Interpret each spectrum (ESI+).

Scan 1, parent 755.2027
strong (>30%): 271.060 [C15H11O5+]
medium (5-30%): 609.145 [C27H29O16+ (C6H10O4 lost)]
weak (<5%): 85.029 [C4H5O2+] 153.018
Interpretation: Ion C33H39O20+, likely [M+H]+ of C33H38O20; structure open. Likely class: Flavonoids. Energy setting: 27.5.

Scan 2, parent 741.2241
strong (>30%): 285.076 [C16H13O5+]
medium (5-30%): 270.052 242.057
weak (<5%): 609.182 [C28H33O15+ (C5H8O4 lost)] 447.129
Interpretation: Ion C33H41O19+, likely [M+H]+ of C33H40O19; structure open. Likely class: Flavonoids. Energy setting: 27.5.
Structure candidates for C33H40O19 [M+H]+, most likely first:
- COc1ccc(-c2cc(=O)c3c(O)cc(OC4OC(COC5OCC(O)C(O)C5O)C(O)C(O)C4OC4OC(CO)C(O)C(O)C4O)cc3o2)cc1 (in silico) (8%)
- COc1ccc(-c2cc(=O)c3c(O)cc(OC4OC(CO)C(O)C(O)C4OC4OC(COC5OCC(O)C(O)C5O)C(O)C(O)C4O)cc3o2)cc1 (in silico) (3%)
- other (89%)

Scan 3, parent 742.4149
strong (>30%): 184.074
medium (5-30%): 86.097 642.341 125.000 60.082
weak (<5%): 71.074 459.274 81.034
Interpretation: No annotation. Energy setting: 27.5.

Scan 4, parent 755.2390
strong (>30%): 285.076 [C16H13O5+]
medium (5-30%): 270.052 242.057 609.182 [C28H33O15+ (C6H10O4 lost)]
weak (<5%): 85.029 [C4H5O2+] 447.129 71.050
Interpretation: Ion C34H43O19+, likely [M+H]+ of C34H42O19; structure open. Likely class: Flavonoids. Energy setting: 27.5.
Structure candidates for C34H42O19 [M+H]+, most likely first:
- COc1ccc(-c2cc(=O)c3c(O)cc(OC4OC(COC5OC(C)C(O)C(O)C5O)C(O)C(O)C4OC4OC(CO)C(O)C(O)C4O)cc3o2)cc1 (13%)
- other (87%)

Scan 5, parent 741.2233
strong (>30%): 147.044 [C9H7O2+] 127.039 [C6H7O3+]
medium (5-30%): 119.049 [C8H7O+] 97.029 [C5H5O2+] 453.139 [C21H25O11+] 103.039 [C4H7O3+] 85.029 [C4H5O2+] 91.055 [C7H7+]
weak (<5%): 99.045 [C5H7O2+] 145.050 [C6H9O4+] 309.097 [C15H17O7+] 165.055 615.192 109.029 291.087
Interpretation: Ion C33H41O19+, likely [M+H]+ of C33H40O19; structure open. Energy setting: 27.5.

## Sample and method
Species named by the depositors: Robinia pseudoacacia
Mass spectrometer: Q Exactive
Dataset: Reference metabolome of Robinia pseudoacacia, several tissues, redundant spectra removed
